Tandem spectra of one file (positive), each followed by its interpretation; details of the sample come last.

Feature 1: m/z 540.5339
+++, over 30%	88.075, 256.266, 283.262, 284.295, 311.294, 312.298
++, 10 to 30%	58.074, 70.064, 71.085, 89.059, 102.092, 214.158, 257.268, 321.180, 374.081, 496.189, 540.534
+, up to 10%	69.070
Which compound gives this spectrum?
Ion formula C34H70NO3+; adduct and structure open. Class: Fatty Acyls. Retention time: 14.9 min.
Fragment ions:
- 540.534: C34H70NO3+ (precursor)
- 311.294: C20H39O2+
- 284.295: C18H38NO+
- 283.262: C18H35O2+
- 88.075: C4H10NO+
- 71.085: C5H11+
- 70.064: C4H8N+
- 69.070: C5H9+

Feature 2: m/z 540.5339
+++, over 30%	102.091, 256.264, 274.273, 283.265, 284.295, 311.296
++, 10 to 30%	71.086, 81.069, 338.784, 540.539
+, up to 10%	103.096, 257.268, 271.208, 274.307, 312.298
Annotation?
Ion formula C34H70NO3+; adduct and structure open. Retention time: 15.0 min.
Fragment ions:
- 540.539: C34H70NO3+ (precursor)
- 311.296: C20H39O2+
- 284.295: C18H38NO+
- 274.273: C16H36NO2+
- 256.264: C16H34NO+
- 102.091: C5H12NO+
- 81.069: C6H9+
- 71.086: C5H11+

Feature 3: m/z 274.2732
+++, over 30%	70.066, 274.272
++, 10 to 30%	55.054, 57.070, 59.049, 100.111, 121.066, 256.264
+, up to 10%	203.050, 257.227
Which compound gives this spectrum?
C16H36NO2+; most likely C16H35NO2 as [M+H]+. No structure assigned. Retention time: 15.5 min.
Fragment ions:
- 274.272: C16H36NO2+ (precursor)
- 256.264: C16H34NO+ (loss of H2O)
- 100.111: C6H14N+
- 70.066: C4H8N+
- 59.049: C3H7O+
- 57.070: C4H9+
- 55.054: C4H7+
Candidates, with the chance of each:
- Lauryldiethanolamine, CCCCCCCCCCCCN(CCO)CCO as [M+H]+, p=0.47
- Ethyl myristate, CCCCCCCCCCCCCC(=O)OCC as [M+NH4]+, p=0.08
- none of these, p=0.45

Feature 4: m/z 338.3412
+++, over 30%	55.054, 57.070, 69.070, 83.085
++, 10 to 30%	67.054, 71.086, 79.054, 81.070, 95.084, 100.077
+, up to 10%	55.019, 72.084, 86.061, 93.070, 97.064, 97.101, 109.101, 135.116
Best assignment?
Ion formula C22H44NO+; adduct and structure open. Class: Fatty Acyls. Retention time: 15.7 min.
Fragment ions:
- 135.116: C10H15+
- 109.101: C8H13+
- 97.101: C7H13+
- 95.084: C7H11+
- 93.070: C7H9+
- 83.085: C6H11+
- 81.070: C6H9+
- 79.054: C6H7+
- 71.086: C5H11+
- 69.070: C5H9+
- 67.054: C5H7+
- 57.070: C4H9+
- 55.054: C4H7+

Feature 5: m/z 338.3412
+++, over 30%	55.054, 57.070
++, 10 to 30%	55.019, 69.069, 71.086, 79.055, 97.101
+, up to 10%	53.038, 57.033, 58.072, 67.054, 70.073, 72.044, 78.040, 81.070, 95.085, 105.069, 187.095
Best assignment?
Ion formula C22H44NO+; adduct and structure open. Class: Fatty Acyls. Retention time: 15.7 min.
Fragment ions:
- 105.069: C8H9+
- 97.101: C7H13+
- 95.085: C7H11+
- 81.070: C6H9+
- 72.044: C3H6NO+
- 71.086: C5H11+
- 69.069: C5H9+
- 67.054: C5H7+
- 57.070: C4H9+
- 57.033: C3H5O+
- 55.054: C4H7+
- 55.019: C3H3O+
- 53.038: C4H5+

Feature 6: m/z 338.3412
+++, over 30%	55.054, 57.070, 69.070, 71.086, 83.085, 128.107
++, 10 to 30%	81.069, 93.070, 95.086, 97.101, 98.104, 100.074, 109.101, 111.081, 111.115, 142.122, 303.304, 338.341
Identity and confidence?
Tentative: FA 22:1 amide (C22H43NO, [M+H]+). Double-bond position and branching are not determined. Retention time: 15.8 min.
Fragment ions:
- 338.341: C22H44NO+ (precursor)
- 303.304: C22H39+ (loss of H2O + NH3)
- 142.122: C8H16NO+
- 128.107: C7H14NO+
- 111.081: C7H11O+
- 109.101: C8H13+
- 97.101: C7H13+
- 95.086: C7H11+
- 93.070: C7H9+
- 83.085: C6H11+
- 81.069: C6H9+
- 71.086: C5H11+
- 69.070: C5H9+
- 57.070: C4H9+
- 55.054: C4H7+

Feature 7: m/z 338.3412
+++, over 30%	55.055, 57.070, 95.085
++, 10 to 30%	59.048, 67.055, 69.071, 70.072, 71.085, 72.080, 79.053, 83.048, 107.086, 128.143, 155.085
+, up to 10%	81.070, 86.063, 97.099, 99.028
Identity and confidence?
Ion formula C22H44NO+; adduct and structure open. Retention time: 15.8 min.
Fragment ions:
- 128.143: C8H18N+
- 107.086: C8H11+
- 95.085: C7H11+
- 81.070: C6H9+
- 72.080: C4H10N+
- 71.085: C5H11+
- 69.071: C5H9+
- 67.055: C5H7+
- 59.048: C3H7O+
- 57.070: C4H9+
- 55.055: C4H7+

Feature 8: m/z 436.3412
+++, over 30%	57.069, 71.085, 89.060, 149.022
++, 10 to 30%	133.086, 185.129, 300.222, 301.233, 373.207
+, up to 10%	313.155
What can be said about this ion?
Ion formula C26H46NO4+; adduct and structure open. Retention time: 15.9 min.
Fragment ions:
- 71.085: C5H11+
- 57.069: C4H9+
Candidates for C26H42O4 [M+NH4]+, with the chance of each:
- Diisononyl phthalate, CC(C)CCCCCCOC(=O)c1ccccc1C(=O)OCCCCCCC(C)C, p=0.45
- Dinonyl phthalate, CCCCCCCCCOC(=O)c1ccccc1C(=O)OCCCCCCCCC, p=0.08
- Octyl decyl phthalate, CCCCCCCCCCOC(=O)c1ccccc1C(=O)OCCCCCCCC, p=0.06
- none of these, p=0.41

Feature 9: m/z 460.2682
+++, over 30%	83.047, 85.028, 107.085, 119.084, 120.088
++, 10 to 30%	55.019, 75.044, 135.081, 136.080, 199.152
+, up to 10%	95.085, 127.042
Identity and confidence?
Ion formula C26H38NO6+; adduct and structure open. Retention time: 16.3 min.
Fragment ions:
- 135.081: C9H11O+
- 119.084: C9H11+
- 107.085: C8H11+
- 95.085: C7H11+
- 85.028: C4H5O2+
- 75.044: C3H7O2+

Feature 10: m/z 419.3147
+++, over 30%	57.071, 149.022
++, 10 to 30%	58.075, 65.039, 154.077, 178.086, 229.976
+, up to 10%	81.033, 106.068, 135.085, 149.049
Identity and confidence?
C26H43O4+; most likely C26H42O4 as [M+H]+. No structure assigned. Class: Benzene and substituted derivatives. Retention time: 16.3 min.
Fragment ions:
- 154.077: C12H10+•
- 149.022: C8H5O3+
- 81.033: C5H5O+
- 65.039: C5H5+
- 57.071: C4H9+
Candidates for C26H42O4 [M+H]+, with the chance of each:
- Diisononyl phthalate, CC(C)CCCCCCOC(=O)c1ccccc1C(=O)OCCCCCCC(C)C, p=0.25
- Bis(3,5,5-trimethylhexyl) phthalate, CC(CCOC(=O)c1ccccc1C(=O)OCCC(C)CC(C)(C)C)CC(C)(C)C, p=0.09
- CC(C)CCCCCCCCOC(=O)c1ccccc1C(=O)OCCCCC(C)C, p=0.09
- CC(C)CCCCCCCOC(=O)c1ccccc1C(=O)OCCCCCC(C)C, p=0.07
- Octyl decyl phthalate, CCCCCCCCCCOC(=O)c1ccccc1C(=O)OCCCCCCCC, p=0.05
- none of these, p=0.45

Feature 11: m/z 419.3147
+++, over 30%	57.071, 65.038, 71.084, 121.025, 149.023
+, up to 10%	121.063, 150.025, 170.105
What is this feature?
Level 2: Diisononyl phthalate | C26H42O4 | [M+H]+ | CC(C)CCCCCCOC(=O)c1ccccc1C(=O)OCCCCCCC(C)C Regioisomers cannot be ruled out by MS2. Retention time: 16.4 min.
Fragment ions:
- 149.023: C8H5O3+
- 65.038: C5H5+
- 57.071: C4H9+

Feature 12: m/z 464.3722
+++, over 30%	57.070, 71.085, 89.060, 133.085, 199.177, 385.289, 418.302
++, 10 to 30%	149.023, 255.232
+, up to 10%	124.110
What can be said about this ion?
Ion formula C28H50NO4+; adduct and structure open. Retention time: 16.4 min.
Fragment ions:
- 255.232: C16H31O2+
- 149.023: C8H5O3+
- 71.085: C5H11+
- 57.070: C4H9+
Candidates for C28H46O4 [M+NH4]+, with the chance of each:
- Didecyl phthalate, CCCCCCCCCCOC(=O)c1ccccc1C(=O)OCCCCCCCCCC, p=0.45
- none of these, p=0.55

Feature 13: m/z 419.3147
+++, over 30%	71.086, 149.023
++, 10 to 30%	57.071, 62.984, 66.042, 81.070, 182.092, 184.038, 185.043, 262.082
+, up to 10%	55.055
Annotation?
C26H43O4+; most likely C26H42O4 as [M+H]+. No structure assigned. Class: Benzene and substituted derivatives. Retention time: 16.4 min.
Fragment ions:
- 149.023: C8H5O3+
- 81.070: C6H9+
- 71.086: C5H11+
- 57.071: C4H9+
- 55.055: C4H7+
Candidates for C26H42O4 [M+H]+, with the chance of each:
- Diisononyl phthalate, CC(C)CCCCCCOC(=O)c1ccccc1C(=O)OCCCCCCC(C)C, p=0.30
- Bis(3,5,5-trimethylhexyl) phthalate, CC(CCOC(=O)c1ccccc1C(=O)OCCC(C)CC(C)(C)C)CC(C)(C)C, p=0.07
- CC(C)CCCCCCCOC(=O)c1ccccc1C(=O)OCCCCCC(C)C, p=0.05
- bis(2,6-dimethylheptyl) benzene-1,2-dicarboxylate, CC(C)CCCC(C)COC(=O)c1ccccc1C(=O)OCC(C)CCCC(C)C, p=0.03
- none of these, p=0.55

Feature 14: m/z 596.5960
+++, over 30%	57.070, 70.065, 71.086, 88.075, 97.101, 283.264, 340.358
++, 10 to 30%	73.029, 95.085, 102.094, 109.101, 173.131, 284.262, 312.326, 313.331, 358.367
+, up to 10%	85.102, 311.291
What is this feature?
Ion formula C38H78NO3+; adduct and structure open. Retention time: 16.5 min.
Fragment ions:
- 358.367: C22H48NO2+
- 340.358: C22H46NO+
- 312.326: C20H42NO+
- 283.264: C18H35O2+
- 109.101: C8H13+
- 97.101: C7H13+
- 95.085: C7H11+
- 85.102: C6H13+
- 73.029: C3H5O2+
- 71.086: C5H11+
- 57.070: C4H9+

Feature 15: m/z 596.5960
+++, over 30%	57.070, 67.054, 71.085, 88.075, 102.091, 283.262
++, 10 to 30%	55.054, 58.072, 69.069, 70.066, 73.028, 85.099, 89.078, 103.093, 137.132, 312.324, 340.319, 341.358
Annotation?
Ion formula C38H78NO3+; adduct and structure open. Retention time: 16.5 min.
Fragment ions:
- 340.319: C21H42NO2+
- 312.324: C20H42NO+
- 283.262: C18H35O2+
- 137.132: C10H17+
- 73.028: C3H5O2+
- 71.085: C5H11+
- 69.069: C5H9+
- 67.054: C5H7+
- 57.070: C4H9+
- 55.054: C4H7+

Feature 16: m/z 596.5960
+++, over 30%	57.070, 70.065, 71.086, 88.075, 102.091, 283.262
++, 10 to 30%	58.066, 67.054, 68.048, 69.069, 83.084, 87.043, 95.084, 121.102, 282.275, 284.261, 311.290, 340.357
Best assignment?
Ion formula C38H78NO3+; adduct and structure open. Retention time: 16.5 min.
Fragment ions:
- 340.357: C22H46NO+
- 283.262: C18H35O2+
- 121.102: C9H13+
- 87.043: C4H7O2+
- 83.084: C6H11+
- 71.086: C5H11+
- 69.069: C5H9+
- 67.054: C5H7+
- 57.070: C4H9+

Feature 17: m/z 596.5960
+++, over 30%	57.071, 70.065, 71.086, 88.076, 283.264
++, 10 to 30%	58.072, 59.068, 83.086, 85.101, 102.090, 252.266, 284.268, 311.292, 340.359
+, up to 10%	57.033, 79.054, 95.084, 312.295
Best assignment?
Ion formula C38H78NO3+; adduct and structure open. Retention time: 16.6 min.
Fragment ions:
- 283.264: C18H35O2+
- 85.101: C6H13+
- 83.086: C6H11+
- 79.054: C6H7+
- 71.086: C5H11+
- 57.071: C4H9+
- 57.033: C3H5O+

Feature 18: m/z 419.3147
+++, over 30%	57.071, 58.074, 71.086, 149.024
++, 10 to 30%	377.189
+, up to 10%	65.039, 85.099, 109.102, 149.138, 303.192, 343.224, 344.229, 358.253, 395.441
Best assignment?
Level 2: Diisononyl phthalate | C26H42O4 | [M+H]+ | C(CCCCCC(C)C)OC(=O)c1ccccc1C(=O)OCCCCCCC(C)C Regioisomers cannot be ruled out by MS2. Retention time: 16.6 min.
Fragment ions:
- 149.024: C8H5O3+
- 71.086: C5H11+
- 65.039: C5H5+
- 57.071: C4H9+

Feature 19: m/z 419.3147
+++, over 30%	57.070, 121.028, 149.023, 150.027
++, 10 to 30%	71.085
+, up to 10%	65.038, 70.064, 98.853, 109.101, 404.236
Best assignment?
Tentative: Diisononyl phthalate (C26H42O4, [M+H]+), CC(C)CCCCCCOC(=O)c1ccccc1C(=O)OCCCCCCC(C)C, or a close isomer. (Benzene and substituted derivatives). Retention time: 16.6 min.
Fragment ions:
- 149.023: C8H5O3+
- 121.028: C7H5O2+
- 71.085: C5H11+
- 65.038: C5H5+
- 57.070: C4H9+

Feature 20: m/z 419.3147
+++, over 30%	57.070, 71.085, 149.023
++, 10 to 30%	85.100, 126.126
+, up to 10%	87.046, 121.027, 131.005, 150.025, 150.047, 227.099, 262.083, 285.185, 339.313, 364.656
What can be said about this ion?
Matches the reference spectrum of Diisononyl phthalate. Formula C26H42O4, ion [M+H]+, structure CC(C)CCCCCCOC(=O)c1ccccc1C(=O)OCCCCCCC(C)C. Regioisomers cannot be ruled out by MS2. Retention time: 16.6 min.
Fragment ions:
- 149.023: C8H5O3+
- 71.085: C5H11+
- 57.070: C4H9+

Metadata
Sample origin: Tolypocladium inflatum
MS platform: 6545 Q-TOF LC/MS
Preparation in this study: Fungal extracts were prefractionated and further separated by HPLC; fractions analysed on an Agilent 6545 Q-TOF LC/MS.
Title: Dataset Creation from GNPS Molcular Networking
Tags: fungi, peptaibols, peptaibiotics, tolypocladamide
